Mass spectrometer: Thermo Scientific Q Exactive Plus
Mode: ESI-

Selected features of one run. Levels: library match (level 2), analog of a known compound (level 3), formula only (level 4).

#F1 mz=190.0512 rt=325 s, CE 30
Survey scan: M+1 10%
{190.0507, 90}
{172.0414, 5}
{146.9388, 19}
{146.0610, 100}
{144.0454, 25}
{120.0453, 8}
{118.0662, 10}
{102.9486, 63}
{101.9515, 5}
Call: Composition C10H8NO3-; not identified further. Likely class: Indoles and derivatives.
Fragment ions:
m/z 190.0507 C10H8NO3- (precursor)
m/z 146.0610 C9H8NO- loss of CO2
m/z 144.0454 C9H6NO- loss of CH2O2
m/z 120.0453 C7H6NO- loss of C3H2O2
m/z 118.0662 C8H8N- loss of C2O3

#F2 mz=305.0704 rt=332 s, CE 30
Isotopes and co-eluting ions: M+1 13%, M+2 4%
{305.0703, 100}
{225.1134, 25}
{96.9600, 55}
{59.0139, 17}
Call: Likely formula C12H18O7S ([M-H]-, ion C12H17O7S-).
Fragment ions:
m/z 305.0703 C12H17O7S- (precursor)
m/z 225.1134 C12H17O4- loss of SO3
m/z 96.9600 HO4S-
m/z 59.0139 C2H3O2-
Possible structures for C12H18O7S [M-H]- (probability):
Sulfo jasmonate, O=C(O)CC1CCC(=O)C1CC=CCCOS(=O)(=O)O, p=30%
CC(C=CCC1C(=O)CCC1CC(=O)O)OS(=O)(=O)O, p=7%
other, p=63%

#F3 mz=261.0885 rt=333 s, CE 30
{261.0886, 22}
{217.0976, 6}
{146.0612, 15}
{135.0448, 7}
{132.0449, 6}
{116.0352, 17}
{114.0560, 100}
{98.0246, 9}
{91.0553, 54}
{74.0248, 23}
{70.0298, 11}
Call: Composition C13H13N2O4-; not identified further. Likely class: Carboxylic acids and derivatives.
Fragment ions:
m/z 261.0886 C13H13N2O4- (precursor)
m/z 217.0976 C12H13N2O2- loss of CO2
m/z 146.0612 C9H8NO-
m/z 135.0448 C8H7O2-
m/z 132.0449 C8H6NO-
m/z 116.0352 C4H6NO3-
m/z 114.0560 C5H8NO2-
m/z 98.0246 C4H4NO2-
m/z 91.0553 C7H7-
m/z 74.0248 C2H4NO2-
m/z 70.0298 C3H4NO-

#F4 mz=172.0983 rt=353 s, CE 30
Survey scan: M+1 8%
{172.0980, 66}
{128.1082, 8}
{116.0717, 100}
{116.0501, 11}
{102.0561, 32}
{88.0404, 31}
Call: Likely formula C8H15NO3 ([M-H]-, ion C8H14NO3-). Likely class: Carboxylic acids and derivatives.
Fragment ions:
m/z 172.0980 C8H14NO3- (precursor)
m/z 128.1082 C7H14NO- loss of CO2
m/z 116.0717 C5H10NO2- loss of C3H4O
m/z 102.0561 C4H8NO2- loss of C4H6O
m/z 88.0404 C3H6NO2- loss of C5H8O
Possible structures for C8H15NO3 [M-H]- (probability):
3-methyl-2-(propanoylamino)butanoic acid, CCC(=O)NC(C(=O)O)C(C)C, p=32%
other, p=68%

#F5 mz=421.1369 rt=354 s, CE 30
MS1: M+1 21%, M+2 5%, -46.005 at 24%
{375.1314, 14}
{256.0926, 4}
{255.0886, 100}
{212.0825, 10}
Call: Composition C18H21N4O8-; not identified further. Likely class: Pteridines and derivatives.
Fragment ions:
m/z 375.1314 C17H19N4O6- loss of CH2O2
m/z 255.0886 C13H11N4O2-
m/z 212.0825 C12H10N3O-

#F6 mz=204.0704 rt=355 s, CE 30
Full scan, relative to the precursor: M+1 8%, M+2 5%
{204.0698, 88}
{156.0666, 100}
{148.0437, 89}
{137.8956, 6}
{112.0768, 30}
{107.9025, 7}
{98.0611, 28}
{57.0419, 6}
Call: Composition C8H14NO3S-; not identified further. Likely class: Carboxylic acids and derivatives.
Fragment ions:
m/z 204.0698 C8H14NO3S- (precursor)
m/z 156.0666 C7H10NO3- loss of CH4S
m/z 148.0437 C5H10NO2S- loss of C3H4O
m/z 112.0768 C6H10NO- loss of C2H4O2S
m/z 98.0611 C5H8NO-

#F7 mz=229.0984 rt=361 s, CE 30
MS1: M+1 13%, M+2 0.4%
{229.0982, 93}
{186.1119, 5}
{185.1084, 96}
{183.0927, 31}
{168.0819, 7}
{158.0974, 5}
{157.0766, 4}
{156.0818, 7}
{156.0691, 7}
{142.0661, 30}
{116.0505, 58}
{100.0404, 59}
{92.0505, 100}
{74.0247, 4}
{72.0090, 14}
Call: Level 2: Tetrahydroharman-3-carboxylic acid | C13H14N2O2 | [M-H]- | c1cccc2[nH]c3c(c12)CC(C(=O)O)NC3C. Class: Harmala alkaloids.
Fragment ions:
m/z 229.0982 C13H13N2O2- (precursor)
m/z 185.1084 C12H13N2- loss of CO2
m/z 183.0927 C12H11N2- loss of CH2O2
m/z 168.0819 C12H10N- loss of CH3NO2
m/z 158.0974 C11H12N- loss of C2HNO2
m/z 157.0766 C10H9N2- loss of C3H4O2
m/z 156.0818 C11H10N- loss of C2H3NO2
m/z 142.0661 C10H8N- loss of C3H5NO2
m/z 116.0505 C8H6N-
m/z 100.0404 C4H6NO2-
m/z 92.0505 C6H6N-
m/z 74.0247 C2H4NO2- glycinate
m/z 72.0090 C2H2NO2-

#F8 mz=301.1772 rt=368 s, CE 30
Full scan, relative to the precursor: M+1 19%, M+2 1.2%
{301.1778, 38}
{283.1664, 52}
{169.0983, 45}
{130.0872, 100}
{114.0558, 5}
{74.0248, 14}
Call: Likely formula C14H26N2O5 ([M-H]-, ion C14H25N2O5-). Likely class: Carboxylic acids and derivatives.
Fragment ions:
m/z 301.1778 C14H25N2O5- (precursor)
m/z 283.1664 C14H23N2O4- loss of H2O
m/z 169.0983 C8H13N2O2-
m/z 130.0872 C6H12NO2-
m/z 114.0558 C5H8NO2-
m/z 74.0248 C2H4NO2-

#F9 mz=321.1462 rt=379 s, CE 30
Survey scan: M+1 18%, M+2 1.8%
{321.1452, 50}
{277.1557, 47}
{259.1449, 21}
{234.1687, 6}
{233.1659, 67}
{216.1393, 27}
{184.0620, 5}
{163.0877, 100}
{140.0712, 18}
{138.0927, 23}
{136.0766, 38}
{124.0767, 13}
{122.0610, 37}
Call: Likely formula C16H22N2O5 ([M-H]-, ion C16H21N2O5-).
Fragment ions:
m/z 321.1452 C16H21N2O5- (precursor)
m/z 277.1557 C15H21N2O3- loss of CO2
m/z 259.1449 C15H19N2O2- loss of CH2O3
m/z 233.1659 C14H21N2O- loss of C2O4
m/z 216.1393 C14H18NO-
m/z 184.0620 C8H10NO4-
m/z 163.0877 C9H11N2O-
m/z 140.0712 C7H10NO2-
m/z 138.0927 C8H12NO-
m/z 136.0766 C8H10NO-
m/z 124.0767 C7H10NO-
m/z 122.0610 C7H8NO-

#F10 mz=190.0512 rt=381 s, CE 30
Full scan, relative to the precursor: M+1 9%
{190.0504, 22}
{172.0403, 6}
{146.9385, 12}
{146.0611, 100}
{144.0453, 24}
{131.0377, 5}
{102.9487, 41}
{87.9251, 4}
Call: Composition C10H8NO3-; not identified further.
Fragment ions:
m/z 190.0504 C10H8NO3- (precursor)
m/z 172.0403 C10H6NO2- loss of H2O
m/z 146.0611 C9H8NO- loss of CO2
m/z 144.0453 C9H6NO- loss of CH2O2

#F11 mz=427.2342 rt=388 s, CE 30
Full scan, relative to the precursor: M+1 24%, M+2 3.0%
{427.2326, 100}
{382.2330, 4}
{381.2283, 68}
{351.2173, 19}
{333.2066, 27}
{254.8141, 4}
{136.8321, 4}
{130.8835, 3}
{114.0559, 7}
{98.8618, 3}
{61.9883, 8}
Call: Composition C22H35O8-; not identified further.
Fragment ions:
m/z 427.2326 C22H35O8- (precursor)
m/z 381.2283 C21H33O6- loss of CH2O2
m/z 351.2173 C20H31O5- loss of C2H4O3
m/z 333.2066 C20H29O4- loss of C2H6O4

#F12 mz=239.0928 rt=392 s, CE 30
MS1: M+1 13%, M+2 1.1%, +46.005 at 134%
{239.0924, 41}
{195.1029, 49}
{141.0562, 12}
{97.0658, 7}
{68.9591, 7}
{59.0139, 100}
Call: Likely formula C12H16O5 ([M-H]-, ion C12H15O5-).
Fragment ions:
m/z 239.0924 C12H15O5- (precursor)
m/z 195.1029 C11H15O3- loss of CO2
m/z 141.0562 C7H9O3- loss of C5H6O2
m/z 97.0658 C6H9O-
m/z 59.0139 C2H3O2-
Possible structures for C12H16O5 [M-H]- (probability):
O=C(O)CC=CCC1C(=O)CCC1CC(=O)O (in silico), p=12%
2-carboxyethyl-5-furanpentanoic acid, O=C(O)CCCCc1ccc(CCC(=O)O)o1, p=7%
O=C(O)CC1CCC2OC3CC2(CCC3=O)O1, p=7%
O=C(O)CC1CCC2OC3CC2(CC2OC23)O1, p=5%
3-methyl-5-carboxypropyl-2-furanpropanoic acid, Cc1cc(CCCC(=O)O)oc1CCC(=O)O, p=3%
other, p=66%

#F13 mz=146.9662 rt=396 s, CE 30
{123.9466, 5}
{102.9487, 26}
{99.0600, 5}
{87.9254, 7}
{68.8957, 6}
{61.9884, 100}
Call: No confident match or formula.

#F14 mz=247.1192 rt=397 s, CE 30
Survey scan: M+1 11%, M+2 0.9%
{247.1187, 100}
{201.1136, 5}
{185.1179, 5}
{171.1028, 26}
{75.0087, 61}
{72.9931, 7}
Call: Composition C11H19O6-; not identified further.
Fragment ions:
m/z 247.1187 C11H19O6- (precursor)
m/z 201.1136 C10H17O4- loss of CH2O2
m/z 185.1179 C10H17O3- loss of CH2O3
m/z 171.1028 C9H15O3- loss of C2H4O3
m/z 75.0087 C2H3O3-
m/z 72.9931 C2HO3-

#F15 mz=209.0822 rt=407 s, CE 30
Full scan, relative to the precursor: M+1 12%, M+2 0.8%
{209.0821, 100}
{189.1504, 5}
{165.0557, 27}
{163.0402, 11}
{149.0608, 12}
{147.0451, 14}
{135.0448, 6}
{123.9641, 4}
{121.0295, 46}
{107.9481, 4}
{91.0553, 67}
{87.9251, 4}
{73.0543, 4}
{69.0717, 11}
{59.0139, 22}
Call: Composition C11H13O4-; not identified further.
Fragment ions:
m/z 209.0821 C11H13O4- (precursor)
m/z 165.0557 C9H9O3- loss of C2H4O
m/z 163.0402 C9H7O3- loss of C2H6O
m/z 149.0608 C9H9O2- loss of C2H4O2
m/z 147.0451 C9H7O2- loss of C2H6O2
m/z 135.0448 C8H7O2- loss of C3H6O2
m/z 121.0295 C7H5O2- loss of C4H8O2
m/z 91.0553 C7H7-
m/z 69.0717 C5H9-
m/z 59.0139 C2H3O2-

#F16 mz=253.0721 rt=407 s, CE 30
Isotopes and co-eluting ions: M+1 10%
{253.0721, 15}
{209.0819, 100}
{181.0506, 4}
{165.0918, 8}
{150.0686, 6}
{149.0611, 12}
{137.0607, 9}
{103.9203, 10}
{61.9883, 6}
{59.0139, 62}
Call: Likely formula C12H14O6 ([M-H]-, ion C12H13O6-). Likely class: Phenylpropanoic acids.
Fragment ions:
m/z 253.0721 C12H13O6- (precursor)
m/z 209.0819 C11H13O4- loss of CO2
m/z 181.0506 C9H9O4- loss of C3H4O2
m/z 165.0918 C10H13O2- loss of C2O4
m/z 149.0611 C9H9O2-
m/z 137.0607 C8H9O2-
m/z 59.0139 C2H3O2-

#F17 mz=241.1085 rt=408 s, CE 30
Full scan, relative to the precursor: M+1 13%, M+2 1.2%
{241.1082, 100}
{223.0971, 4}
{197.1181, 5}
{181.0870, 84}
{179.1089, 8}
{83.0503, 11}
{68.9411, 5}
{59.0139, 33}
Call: Composition C12H17O5-; not identified further.
Fragment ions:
m/z 241.1082 C12H17O5- (precursor)
m/z 223.0971 C12H15O4- loss of H2O
m/z 197.1181 C11H17O3- loss of CO2
m/z 181.0870 C10H13O3- loss of C2H4O2
m/z 83.0503 C5H7O-
m/z 59.0139 C2H3O2-

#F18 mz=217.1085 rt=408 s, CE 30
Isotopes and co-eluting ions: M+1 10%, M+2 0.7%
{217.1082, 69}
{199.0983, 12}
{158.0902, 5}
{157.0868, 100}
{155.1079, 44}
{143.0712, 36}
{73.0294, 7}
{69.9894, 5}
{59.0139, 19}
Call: Composition C10H17O5-; not identified further.
Fragment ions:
m/z 217.1082 C10H17O5- (precursor)
m/z 199.0983 C10H15O4- loss of H2O
m/z 157.0868 C8H13O3- loss of C2H4O2
m/z 155.1079 C9H15O2- loss of CH2O3
m/z 143.0712 C7H11O3- loss of C3H6O2
m/z 73.0294 C3H5O2-
m/z 59.0139 C2H3O2-

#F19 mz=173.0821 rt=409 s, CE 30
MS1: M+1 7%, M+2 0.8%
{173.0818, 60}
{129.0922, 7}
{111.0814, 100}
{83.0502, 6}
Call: Suberic acid, C8H14O4, [M-H]-, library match (level 2). SMILES O=C(O)CCCCCCC(=O)O.
Fragment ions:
m/z 173.0818 C8H13O4- (precursor)
m/z 129.0922 C7H13O2- loss of CO2
m/z 111.0814 C7H11O- loss of CH2O3
m/z 83.0502 C5H7O- loss of C3H6O3

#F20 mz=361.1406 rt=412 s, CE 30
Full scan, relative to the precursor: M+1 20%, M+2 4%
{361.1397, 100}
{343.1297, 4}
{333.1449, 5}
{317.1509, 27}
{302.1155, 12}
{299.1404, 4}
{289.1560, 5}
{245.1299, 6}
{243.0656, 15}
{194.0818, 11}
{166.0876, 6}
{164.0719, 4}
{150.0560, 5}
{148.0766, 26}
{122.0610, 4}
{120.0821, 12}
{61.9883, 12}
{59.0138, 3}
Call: Composition C18H21N2O6-; not identified further.
Fragment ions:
m/z 361.1397 C18H21N2O6- (precursor)
m/z 343.1297 C18H19N2O5- loss of H2O
m/z 333.1449 C17H21N2O5- loss of CO
m/z 317.1509 C17H21N2O4- loss of CO2
m/z 302.1155 C17H18O5-•
m/z 299.1404 C17H19N2O3- loss of CH2O3
m/z 289.1560 C16H21N2O3- loss of C2O3
m/z 245.1299 C14H17N2O2-
m/z 243.0656 C14H11O4-
m/z 194.0818 C10H12NO3-
m/z 166.0876 C9H12NO2-
m/z 164.0719 C9H10NO2-
m/z 150.0560 C8H8NO2-
m/z 148.0766 C9H10NO-
m/z 122.0610 C7H8NO-
m/z 120.0821 C8H10N-
m/z 59.0138 C2H3O2-

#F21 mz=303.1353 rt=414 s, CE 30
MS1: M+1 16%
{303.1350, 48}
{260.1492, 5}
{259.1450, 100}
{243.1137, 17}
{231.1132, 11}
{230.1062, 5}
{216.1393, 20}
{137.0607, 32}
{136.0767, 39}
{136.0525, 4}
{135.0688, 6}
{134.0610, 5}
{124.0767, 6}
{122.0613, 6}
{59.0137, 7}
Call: Composition C16H19N2O4-; not identified further.
Fragment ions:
m/z 303.1350 C16H19N2O4- (precursor)
m/z 259.1450 C15H19N2O2- loss of CO2
m/z 243.1137 C14H15N2O2- loss of C2H4O2
m/z 231.1132 C13H15N2O2- loss of C3H4O2
m/z 216.1393 C14H18NO- loss of C2HNO3
m/z 137.0607 C8H9O2-
m/z 136.0767 C8H10NO-
m/z 134.0610 C8H8NO-
m/z 124.0767 C7H10NO-
m/z 122.0613 C7H8NO-
m/z 59.0137 C2H3O2-

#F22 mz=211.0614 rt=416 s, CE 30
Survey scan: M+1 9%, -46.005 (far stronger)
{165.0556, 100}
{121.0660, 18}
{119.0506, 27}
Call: Composition C10H11O5-; not identified further. Likely class: Phenylpropanoic acids.
Fragment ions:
m/z 165.0556 C9H9O3- loss of CH2O2
m/z 121.0660 C8H9O- loss of C2H2O4
m/z 119.0506 C8H7O- loss of C2H4O4

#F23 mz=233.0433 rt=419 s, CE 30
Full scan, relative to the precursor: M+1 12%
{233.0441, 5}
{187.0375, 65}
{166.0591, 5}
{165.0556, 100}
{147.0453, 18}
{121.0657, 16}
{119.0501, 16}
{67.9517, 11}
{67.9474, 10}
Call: Composition C10H10NaO5-; not identified further. Another ion of the same compound would help confirm this.
Fragment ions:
m/z 233.0441 C10H10NaO5- (precursor)
m/z 187.0375 C9H8NaO3- loss of CH2O2
m/z 165.0556 C9H9O3- loss of CHNaO2
m/z 147.0453 C9H7O2- loss of CH3NaO3
m/z 121.0657 C8H9O-
m/z 119.0501 C8H7O-

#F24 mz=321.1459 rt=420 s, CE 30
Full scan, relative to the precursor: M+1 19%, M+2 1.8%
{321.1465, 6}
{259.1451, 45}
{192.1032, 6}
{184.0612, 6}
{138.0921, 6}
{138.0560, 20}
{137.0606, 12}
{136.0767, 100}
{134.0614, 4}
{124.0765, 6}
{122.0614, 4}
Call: Likely formula C16H22N2O5 ([M-H]-, ion C16H21N2O5-).
Fragment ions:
m/z 321.1465 C16H21N2O5- (precursor)
m/z 259.1451 C15H19N2O2- loss of CH2O3
m/z 192.1032 C11H14NO2-
m/z 184.0612 C8H10NO4-
m/z 138.0921 C8H12NO-
m/z 138.0560 C7H8NO2-
m/z 137.0606 C8H9O2-
m/z 136.0767 C8H10NO-
m/z 134.0614 C8H8NO-
m/z 124.0765 C7H10NO-
m/z 122.0614 C7H8NO-

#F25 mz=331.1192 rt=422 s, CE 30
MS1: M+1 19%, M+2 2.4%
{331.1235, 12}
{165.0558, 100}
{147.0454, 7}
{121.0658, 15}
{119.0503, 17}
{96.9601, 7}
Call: Composition C18H19O6-; not identified further.
Fragment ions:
m/z 165.0558 C9H9O3-
m/z 147.0454 C9H7O2-
m/z 121.0658 C8H9O-
m/z 119.0503 C8H7O-

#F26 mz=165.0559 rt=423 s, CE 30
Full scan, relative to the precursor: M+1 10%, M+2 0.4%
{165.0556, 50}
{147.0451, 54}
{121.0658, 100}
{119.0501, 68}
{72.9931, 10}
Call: Composition C9H9O3-; not identified further.
Fragment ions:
m/z 165.0556 C9H9O3- (precursor)
m/z 147.0451 C9H7O2- loss of H2O
m/z 121.0658 C8H9O- loss of CO2
m/z 119.0501 C8H7O- loss of CH2O2
m/z 72.9931 C2HO3- loss of C7H8

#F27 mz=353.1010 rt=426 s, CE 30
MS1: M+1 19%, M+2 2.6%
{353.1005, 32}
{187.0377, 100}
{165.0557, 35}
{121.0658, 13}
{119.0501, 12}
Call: Composition C18H18NaO6-; not identified further. Another ion of the same compound would help confirm this.
Fragment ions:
m/z 353.1005 C18H18NaO6- (precursor)
m/z 187.0377 C9H8NaO3-
m/z 165.0557 C9H9O3-
m/z 121.0658 C8H9O-
m/z 119.0501 C8H7O-

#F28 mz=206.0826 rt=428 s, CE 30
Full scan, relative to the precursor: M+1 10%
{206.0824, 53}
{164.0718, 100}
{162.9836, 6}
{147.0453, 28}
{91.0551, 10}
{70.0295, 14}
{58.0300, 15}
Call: N-acetylphenylalanine, C11H13NO3, [M-H]-, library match (level 2). SMILES C(C)(=O)NC(Cc1ccccc1)C(=O)O.
Fragment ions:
m/z 206.0824 C11H12NO3- (precursor)
m/z 164.0718 C9H10NO2- loss of C2H2O
m/z 147.0453 C9H7O2- loss of C2H5NO
m/z 91.0551 C7H7-
m/z 70.0295 C3H4NO-
m/z 58.0300 C2H4NO-

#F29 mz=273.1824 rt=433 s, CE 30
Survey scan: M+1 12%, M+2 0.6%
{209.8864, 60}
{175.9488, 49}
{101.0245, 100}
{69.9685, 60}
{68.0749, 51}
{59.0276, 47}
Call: Unassigned.
